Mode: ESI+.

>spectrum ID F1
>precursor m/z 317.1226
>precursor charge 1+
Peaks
61.0288 | 7 = C2H5O2+ / 81.0336 | 18 = C5H5O+ / 91.0389 | 7 = C3H7O3+ / 97.0284 | 7 = C5H5O2+ / 102.0913 | 16 / 153.0547 | 8 = C8H9O3+ loss of C6H12O5 / 167.0703 | 28 = C9H11O3+ loss of C5H10O5 / 170.0573 | 11 / 178.0624 | 20 / 181.0859 | 10 = C10H13O3+ loss of C4H8O5
182.0573 | 30 / 185.0807 | 23 = C9H13O4+ loss of C5H8O4 / 192.0780 | 8 / 194.0573 | 100 / 195.0622 | 15 / 197.0807 | 67 = C10H13O4+ loss of C4H8O4 / 198.0840 | 7 / 209.0807 | 70 = C11H13O4+ loss of C3H8O4 / 210.0842 | 9 / 219.1014 | 7 = C13H15O3+ loss of CH6O5
220.0728 | 7 / 221.0807 | 13 = C12H13O4+ loss of C2H8O4 / 223.0965 | 7 = C12H15O4+ loss of C2H6O4 / 227.0914 | 17 = C11H15O5+ loss of C3H6O3 / 235.0963 | 15 = C13H15O4+ loss of CH6O4 / 251.0910 | 16 = C13H15O5+ loss of CH6O3 / 263.0909 | 38 = C14H15O5+ loss of 3 H2O / 281.1013 | 19 = C14H17O6+ loss of 2 H2O
-> Likely formula C14H20O8 ([M+H]+, ion C14H21O8+). (p = 0.97). Elutes at 1.6 min.

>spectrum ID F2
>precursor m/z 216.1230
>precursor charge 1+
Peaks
93.0698 | 5 = C7H9+ loss of C3H9NO4 / 95.0491 | 14 = C6H7O+ loss of C4H11NO3 / 97.0647 | 5 = C6H9O+ loss of C4H9NO3 / 99.0440 | 10 = C5H7O2+ loss of C5H11NO2 / 111.0804 | 25 = C7H11O+ loss of C3H7NO3 / 123.0803 | 5 / 135.0803 | 10 / 139.0753 | 26 = C8H11O2+ loss of C2H7NO2 / 151.0753 | 8 = C9H11O2+ loss of CH7NO2 / 153.0910 | 6 = C9H13O2+ loss of CH5NO2
163.0753 | 15 = C10H11O2+ loss of 2 H2O + NH3 / 179.0702 | 5 / 181.0858 | 100 = C10H13O3+ loss of H2O + NH3 / 182.0892 | 12 / 198.1486 | 3 / 199.0963 | 23 = C10H15O4+ loss of NH3
-> Likely formula C10H14O4 ([M+NH4]+, ion C10H18NO4+). (p = 0.97). Elutes at 1.7 min.
Candidates for C10H14O4 [M+NH4]+, with the chance of each: 1-(2-methyl-5-oxooxolan-2-yl)pentane-1,4-dione, CC(=O)CCC(=O)C1(C)CCC(=O)O1 (0.15) | 5-methyl-5-[(5-oxooxolan-2-yl)methyl]oxolan-2-one, CC1(CC2CCC(=O)O2)CCC(=O)O1 (0.03) | other (0.82)

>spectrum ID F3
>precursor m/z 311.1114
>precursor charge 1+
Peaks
61.0288 | 7 = C2H5O2+ / 85.0284 | 9 = C4H5O2+ / 97.0284 | 7 = C5H5O2+ / 98.0599 | 7 / 103.0389 | 25 = C4H7O3+ / 181.0857 | 8 = C10H13O3+ loss of C5H6O4 / 182.0572 | 10 / 191.0336 | 7 = C10H7O4+ loss of C5H12O3 / 191.0700 | 13 = C11H11O3+ loss of C4H8O4 / 192.0779 | 22
194.0568 | 8 / 195.1017 | 8 = C11H15O3+ loss of C4H4O4 / 197.0808 | 47 = C10H13O4+ loss of C5H6O3 / 206.0573 | 31 / 209.0807 | 11 = C11H13O4+ loss of C4H6O3 / 219.0654 | 7 = C12H11O4+ loss of C3H8O3 / 220.0731 | 12 / 221.0808 | 100 = C12H13O4+ loss of C3H6O3 / 222.0841 | 14 / 223.0964 | 20 = C12H15O4+ loss of C3H4O3
236.0677 | 41 / 247.0961 | 13 = C14H15O4+ loss of CH2O2 + H2O / 249.0753 | 9 = C13H13O5+ loss of C2H6O2 / 251.0912 | 29 = C13H15O5+ loss of C2H4O2 / 263.0908 | 7 = C14H15O5+ loss of CH4O2 / 275.0911 | 15 = C15H15O5+ loss of 2 H2O / 293.1011 | 9 = C15H17O6+ loss of H2O / 311.1102 | 13 = precursor
-> Composition C15H19O7+; not identified further. (p = 0.99). Elutes at 1.6 min.

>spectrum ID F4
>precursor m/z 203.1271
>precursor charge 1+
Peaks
55.0183 | 4 = C3H3O+ loss of C7H16O3 / 55.0547 | 31 = C4H7+ loss of C6H12O4 / 57.0339 | 16 = C3H5O+ loss of C7H14O3 / 67.0545 | 10 = C5H7+ loss of C5H12O4 / 69.0701 | 19 = C5H9+ loss of C5H10O4 / 79.0543 | 6 = C6H7+ loss of C4H12O4 / 81.0700 | 13 = C6H9+ loss of C4H10O4 / 83.0856 | 100 = C6H11+ loss of C4H8O4 / 84.0889 | 7 / 87.0804 | 3
93.0699 | 22 = C7H9+ loss of C3H10O4 / 95.0855 | 16 = C7H11+ loss of C3H8O4 / 97.0647 | 5 = C6H9O+ loss of C4H10O3 / 105.0698 | 8 = C8H9+ loss of C2H10O4 / 111.0804 | 31 = C7H11O+ loss of C3H8O3 / 121.0647 | 4 / 123.0803 | 96 / 129.0909 | 8 = C7H13O2+ loss of C3H6O2 / 139.0753 | 3 / 141.0909 | 26 = C8H13O2+ loss of C2H6O2
151.0753 | 81 = C9H11O2+ loss of CH8O2 / 169.0859 | 65 = C9H13O3+ loss of CH6O / 187.0964 | 76 = C9H15O4+ loss of CH4 / 203.1274 | 39 = precursor
-> Composition C10H19O4+; not identified further. (p = 0.98). Elutes at 1.7 min.

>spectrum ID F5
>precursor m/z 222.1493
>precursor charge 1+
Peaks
71.0494 | 8 = C4H7O+ loss of C9H13NO / 83.0856 | 24 = C6H11+ loss of C7H9NO2 / 87.0441 | 44 = C4H7O2+ loss of C9H13N / 93.0699 | 12 = C7H9+ loss of C6H11NO2 / 95.0491 | 20 = C6H7O+ loss of C7H13NO / 99.0440 | 21 = C5H7O2+ loss of C8H13N / 107.0855 | 9 = C8H11+ loss of C5H9NO2 / 109.0648 | 15 = C7H9O+ loss of C6H11NO / 111.0804 | 16 = C7H11O+ loss of C6H9NO / 119.0855 | 10 = C9H11+ loss of C4H9NO2
121.0648 | 9 = C8H9O+ loss of C5H11NO / 123.0804 | 18 / 129.0909 | 11 = C7H13O2+ loss of C6H7N / 135.0803 | 11 / 136.1121 | 78 = C9H14N+ loss of C4H6O2 / 137.0599 | 7 = C8H9O2+ loss of C5H11N / 137.0961 | 8 = C9H13O+ loss of C4H7NO / 137.1154 | 9 / 139.0752 | 10 = C8H11O2+ loss of C5H9N / 145.1012 | 9 = C11H13+ loss of C2H7NO2
159.0804 | 7 = C11H11O+ loss of C2H9NO / 161.0963 | 8 = C11H13O+ loss of C2H7NO / 163.0753 | 10 = C10H11O2+ loss of C3H9N / 163.1118 | 15 = C11H15O+ loss of C2H5NO / 165.0910 | 20 = C10H13O2+ loss of C3H7N / 177.0911 | 8 = C11H13O2+ loss of C2H7N / 205.1222 | 15 = C13H17O2+ loss of NH3 / 222.1488 | 100 = precursor
-> Composition C13H20NO2+; not identified further. (p = 1.00). Elutes at 1.7 min.

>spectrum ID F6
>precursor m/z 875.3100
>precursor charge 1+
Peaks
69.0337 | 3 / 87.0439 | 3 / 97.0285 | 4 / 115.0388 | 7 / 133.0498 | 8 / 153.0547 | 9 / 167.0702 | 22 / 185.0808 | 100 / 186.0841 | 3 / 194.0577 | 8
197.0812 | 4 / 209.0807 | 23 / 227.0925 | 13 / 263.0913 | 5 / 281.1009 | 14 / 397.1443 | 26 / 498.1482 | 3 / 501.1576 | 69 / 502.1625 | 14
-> No annotation. Elutes at 1.6 min.

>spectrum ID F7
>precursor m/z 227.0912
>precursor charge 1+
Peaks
95.0491 | 4 / 107.0854 | 4 = C8H11+ loss of C3H4O5 / 109.0647 | 10 = C7H9O+ loss of C4H6O4 / 109.1011 | 8 = C8H13+ loss of C3H2O5 / 123.0804 | 5 / 125.0596 | 21 = C7H9O2+ loss of C4H6O3 / 135.0440 | 6 = C8H7O2+ loss of C3H8O3 / 137.0597 | 7 = C8H9O2+ loss of C3H6O3 / 139.0752 | 18 = C8H11O2+ loss of C3H4O3 / 149.0960 | 5
151.0753 | 6 = C9H11O2+ loss of C2H4O3 / 152.0467 | 9 / 153.0546 | 4 = C8H9O3+ loss of C3H6O2 / 155.0702 | 7 = C8H11O3+ loss of C3H4O2 / 163.0389 | 8 = C9H7O3+ loss of C2H8O2 / 166.0624 | 21 / 167.0702 | 100 = C9H11O3+ loss of C2H4O2 / 167.1065 | 7 / 168.0736 | 11 / 178.0623 | 64
179.0660 | 8 / 181.0858 | 20 = C10H13O3+ loss of CH2O2 / 183.0651 | 6 = C9H11O4+ loss of C2H4O / 195.0650 | 19 = C10H11O4+ loss of CH4O / 196.0712 | 5 / 209.0807 | 42 = C11H13O4+ loss of H2O / 210.0842 | 5 / 227.0902 | 24 = precursor
-> Composition C11H15O5+; not identified further. (p = 1.00). Elutes at 1.6 min.

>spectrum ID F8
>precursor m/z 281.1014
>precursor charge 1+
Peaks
55.0183 | 14 = C3H3O+ / 81.0336 | 100 = C5H5O+ / 176.0831 | 8 / 178.0624 | 9 / 181.0859 | 12 = C10H13O3+ loss of C4H4O3 / 185.0808 | 8 = C9H13O4+ loss of C5H4O2 / 191.0701 | 20 = C11H11O3+ loss of C3H6O3 / 192.0776 | 14 / 195.1015 | 8 = C11H15O3+ loss of C3H2O3 / 197.0809 | 7 = C10H13O4+ loss of C4H4O2
204.0781 | 25 / 205.0497 | 7 = C11H9O4+ loss of C3H8O2 / 206.0571 | 10 / 207.1015 | 9 = C12H15O3+ loss of C2H2O3 / 209.0808 | 17 = C11H13O4+ loss of C3H4O2 / 219.0655 | 15 = C12H11O4+ loss of C2H6O2 / 220.0730 | 19 / 221.0808 | 53 = C12H13O4+ loss of C2H4O2 / 222.0845 | 9 / 223.0958 | 13 = C12H15O4+ loss of C2H2O2
234.0887 | 14 / 235.0961 | 22 = C13H15O4+ loss of CH2O2 / 248.0678 | 7 / 250.0834 | 8 / 251.0909 | 10 = C13H15O5+ loss of CH2O / 263.0911 | 83 = C14H15O5+ loss of H2O / 264.0946 | 13 / 281.1010 | 26 = precursor
-> Composition C14H17O6+; not identified further. (p = 0.99). Elutes at 1.6 min.

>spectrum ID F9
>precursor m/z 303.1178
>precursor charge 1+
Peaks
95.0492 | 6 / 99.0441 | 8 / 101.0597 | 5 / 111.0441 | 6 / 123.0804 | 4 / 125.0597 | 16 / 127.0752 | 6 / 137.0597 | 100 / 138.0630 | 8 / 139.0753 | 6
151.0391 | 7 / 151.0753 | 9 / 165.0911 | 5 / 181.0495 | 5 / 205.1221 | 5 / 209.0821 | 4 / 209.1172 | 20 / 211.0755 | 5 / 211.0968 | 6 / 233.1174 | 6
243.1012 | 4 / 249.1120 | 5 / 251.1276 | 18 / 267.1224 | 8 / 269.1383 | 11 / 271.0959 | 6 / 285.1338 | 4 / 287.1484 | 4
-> Not annotated. Elutes at 1.6 min.

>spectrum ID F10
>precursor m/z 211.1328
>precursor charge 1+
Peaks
71.0493 | 13 = C4H7O+ loss of C8H12O2 / 93.0698 | 10 = C7H9+ loss of C5H10O3 / 95.0491 | 23 = C6H7O+ loss of C6H12O2 / 95.0854 | 4 = C7H11+ loss of C5H8O3 / 99.0440 | 100 = C5H7O2+ loss of C7H12O / 100.0472 | 5 / 107.0854 | 5 = C8H11+ loss of C4H8O3 / 109.0647 | 24 = C7H9O+ loss of C5H10O2 / 111.0803 | 4 = C7H11O+ loss of C5H8O2 / 133.1010 | 11
135.0803 | 36 / 136.0837 | 4 / 149.0597 | 4 = C9H9O2+ loss of C3H10O / 151.1116 | 10 = C10H15O+ loss of C2H4O2 / 153.0909 | 8 = C9H13O2+ loss of C3H6O / 169.1222 | 23 = C10H17O2+ loss of C2H2O / 175.1116 | 6 = C12H15O+ loss of 2 H2O / 193.1221 | 3 / 211.1326 | 4 = precursor
-> Composition C12H19O3+; not identified further. (p = 1.00). Elutes at 1.7 min.

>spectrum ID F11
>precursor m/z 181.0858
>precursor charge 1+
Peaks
55.0183 | 6 = C3H3O+ loss of C7H10O2 / 71.0494 | 12 = C4H7O+ loss of C6H6O2 / 79.0543 | 9 = C6H7+ loss of C4H6O3 / 83.0492 | 11 = C5H7O+ loss of C5H6O2 / 91.0541 | 7 = C7H7+ loss of C3H6O3 / 93.0698 | 31 = C7H9+ loss of C3H4O3 / 95.0491 | 69 = C6H7O+ loss of C4H6O2 / 97.0647 | 15 = C6H9O+ loss of C4H4O2 / 99.0440 | 66 = C5H7O2+ loss of C5H6O / 107.0490 | 6 = C7H7O+ loss of C3H6O2
107.0855 | 21 = C8H11+ loss of C2H2O3 / 109.0647 | 8 = C7H9O+ loss of C3H4O2 / 109.1011 | 11 = C8H13+ loss of C2O3 / 111.0804 | 22 = C7H11O+ loss of C3H2O2 / 117.0698 | 15 = C9H9+ loss of CH2O2 + H2O / 121.0647 | 25 = C8H9O+ loss of C2H4O2 / 121.1011 | 11 / 123.0440 | 8 = C7H7O2+ loss of C3H6O / 123.0803 | 17 / 135.0803 | 91
136.0754 | 13 / 136.0841 | 9 / 139.0753 | 13 = C8H11O2+ loss of C2H2O / 153.0910 | 24 = C9H13O2+ loss of CO / 163.0753 | 98 = C10H11O2+ loss of H2O / 164.0696 | 7 / 164.0793 | 8 / 181.0858 | 100 = precursor
-> Composition C10H13O3+; not identified further. (p = 1.00). Elutes at 1.7 min.

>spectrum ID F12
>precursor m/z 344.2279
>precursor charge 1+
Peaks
89.0597 | 100 = C4H9O2+ / 90.0630 | 4 / 133.0859 | 62 / 134.0892 | 4 / 177.1121 | 14 = C8H17O4+ loss of C6H17NO4 / 327.2009 | 25 = C14H31O8+ loss of NH3 / 328.2044 | 5
-> [M+NH4]+ of C14H30O8: heptaethylene glycol, OCCOCCOCCOCCOCCOCCOCCO. Class: Organooxygen compounds. (p = 0.96). Elutes at 1.7 min.
Candidates for C14H30O8 [M+NH4]+, with the chance of each: heptaethylene glycol, OCCOCCOCCOCCOCCOCCOCCO (0.96) | other (0.04)

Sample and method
Source: Homo sapiens
Mass spectrometer: Q Exactive
Run details: method: C18 reverse phase, positive ESI, Q Exactive; time: day 3; extract: ethanol-water (9:1); material: oral cavity swab
